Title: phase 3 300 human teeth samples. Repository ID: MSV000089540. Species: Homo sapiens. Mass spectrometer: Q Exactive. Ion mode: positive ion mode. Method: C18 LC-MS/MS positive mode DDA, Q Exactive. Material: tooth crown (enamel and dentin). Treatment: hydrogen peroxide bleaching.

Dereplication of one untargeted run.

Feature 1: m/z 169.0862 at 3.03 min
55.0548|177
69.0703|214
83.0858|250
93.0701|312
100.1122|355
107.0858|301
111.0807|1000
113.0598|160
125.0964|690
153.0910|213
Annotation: The ion is C9H13O3+. (p = 1.00).
Peaks: 55.0548 C4H7+; 69.0703 C5H9+; 83.0858 C6H11+ loss of C3H2O3; 93.0701 C7H9+ loss of C2H4O3; 107.0858 C8H11+ loss of CH2O3; 111.0807 C7H11O+ loss of C2H2O2; 113.0598 C6H9O2+ loss of C3H4O; 125.0964 C8H13O+ loss of CO2

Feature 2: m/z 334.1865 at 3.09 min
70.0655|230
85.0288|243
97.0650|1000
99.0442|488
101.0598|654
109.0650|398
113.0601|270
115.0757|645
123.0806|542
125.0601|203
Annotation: The ion is C15H28NO7+. (p = 0.97).
Peaks: 85.0288 C4H5O2+; 97.0650 C6H9O+; 99.0442 C5H7O2+; 101.0598 C5H9O2+; 109.0650 C7H9O+; 113.0601 C6H9O2+; 115.0757 C6H11O2+; 125.0601 C7H9O2+

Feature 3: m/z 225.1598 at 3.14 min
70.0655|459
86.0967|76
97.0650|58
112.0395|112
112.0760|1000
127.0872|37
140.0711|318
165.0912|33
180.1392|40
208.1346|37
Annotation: The ion is C12H21N2O2+. (p = 0.99).
Peaks: 70.0655 C4H8N+; 86.0967 C5H12N+; 97.0650 C6H9O+; 112.0395 C5H6NO2+; 112.0760 C6H10NO+; 140.0711 C7H10NO2+ loss of C5H11N

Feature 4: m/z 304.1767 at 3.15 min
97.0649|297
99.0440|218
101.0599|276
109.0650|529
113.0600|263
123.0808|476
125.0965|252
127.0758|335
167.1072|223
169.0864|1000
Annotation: Ion C14H26NO6+, likely [M+NH4]+ of C14H22O6; structure open. (p = 0.97).
Peaks: 97.0649 C6H9O+; 99.0440 C5H7O2+; 101.0599 C5H9O2+; 109.0650 C7H9O+; 113.0600 C6H9O2+; 125.0965 C8H13O+; 127.0758 C7H11O2+; 167.1072 C10H15O2+; 169.0864 C9H13O3+

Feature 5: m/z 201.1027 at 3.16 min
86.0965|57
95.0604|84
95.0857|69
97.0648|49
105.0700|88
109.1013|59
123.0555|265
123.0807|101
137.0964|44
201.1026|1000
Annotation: Ion formula probably C12H13N2O+. (p = 0.84).
Peaks: 95.0604 C5H7N2+; 97.0648 C6H9O+; 105.0700 C8H9+ loss of C4H4N2O; 123.0555 C6H7N2O+ loss of C6H6; 201.1026 C12H13N2O+ precursor

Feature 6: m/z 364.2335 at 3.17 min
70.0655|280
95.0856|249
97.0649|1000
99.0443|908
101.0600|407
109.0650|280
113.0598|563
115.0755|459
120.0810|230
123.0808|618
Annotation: The ion is C17H34NO7+. (p = 0.99).
Peaks: 95.0856 C7H11+; 97.0649 C6H9O+; 99.0443 C5H7O2+; 101.0600 C5H9O2+; 109.0650 C7H9O+; 113.0598 C6H9O2+; 115.0755 C6H11O2+

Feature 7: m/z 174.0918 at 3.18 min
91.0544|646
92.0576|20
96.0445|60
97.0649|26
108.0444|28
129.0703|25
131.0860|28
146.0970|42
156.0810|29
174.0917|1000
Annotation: The ion is C11H12NO+. (p = 1.00).
Peaks: 91.0544 C7H7+ loss of C4H5NO; 96.0445 C5H6NO+ loss of C6H6; 97.0649 C6H9O+ loss of C5H3N; 108.0444 C6H6NO+ loss of C5H6; 131.0860 C10H11+ loss of HNCO; 146.0970 C10H12N+ loss of CO; 156.0810 C11H10N+ loss of H2O; 174.0917 C11H12NO+ precursor

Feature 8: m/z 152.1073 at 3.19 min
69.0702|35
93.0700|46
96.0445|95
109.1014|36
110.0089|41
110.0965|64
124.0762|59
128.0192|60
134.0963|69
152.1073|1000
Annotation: The ion is C9H14NO+. (p = 0.99).
Peaks: 69.0702 C5H9+ loss of C4H5NO; 93.0700 C7H9+ loss of C2H5NO; 96.0445 C5H6NO+ loss of C4H8; 109.1014 C8H13+ loss of HNCO; 110.0965 C7H12N+ loss of C2H2O; 124.0762 C7H10NO+ loss of C2H4; 134.0963 C9H12N+ loss of H2O; 152.1073 C9H14NO+ precursor

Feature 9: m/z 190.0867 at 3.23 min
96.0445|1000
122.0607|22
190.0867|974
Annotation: The ion is C11H12NO2+. (p = 0.97).
Peaks: 96.0445 C5H6NO+ loss of C6H6O; 190.0867 C11H12NO2+ precursor

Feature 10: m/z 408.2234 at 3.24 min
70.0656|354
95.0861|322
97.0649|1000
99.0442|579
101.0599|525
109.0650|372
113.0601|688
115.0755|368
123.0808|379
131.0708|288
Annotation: The ion is C18H34NO9+. (p = 1.00).
Peaks: 95.0861 C7H11+; 97.0649 C6H9O+; 99.0442 C5H7O2+; 101.0599 C5H9O2+; 109.0650 C7H9O+; 113.0601 C6H9O2+; 115.0755 C6H11O2+; 131.0708 C6H11O3+

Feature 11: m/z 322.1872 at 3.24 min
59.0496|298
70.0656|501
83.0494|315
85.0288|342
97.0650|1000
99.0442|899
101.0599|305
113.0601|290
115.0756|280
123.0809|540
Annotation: The ion is C14H28NO7+. (p = 0.99).
Peaks: 59.0496 C3H7O+; 83.0494 C5H7O+; 85.0288 C4H5O2+; 97.0650 C6H9O+; 99.0442 C5H7O2+; 101.0599 C5H9O2+; 113.0601 C6H9O2+; 115.0756 C6H11O2+

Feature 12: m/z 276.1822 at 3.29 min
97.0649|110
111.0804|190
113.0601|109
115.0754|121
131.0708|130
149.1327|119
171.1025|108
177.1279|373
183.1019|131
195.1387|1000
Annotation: Ion C13H26NO5+, likely [M+NH4]+ of C13H22O5; structure open. (p = 0.97).
Peaks: 97.0649 C6H9O+; 111.0804 C7H11O+; 113.0601 C6H9O2+; 115.0754 C6H11O2+; 131.0708 C6H11O3+; 149.1327 C11H17+; 171.1025 C9H15O3+; 177.1279 C12H17O+ loss of CH9NO4; 183.1019 C10H15O3+ loss of C3H11NO2; 195.1387 C12H19O2+ loss of CH7NO3
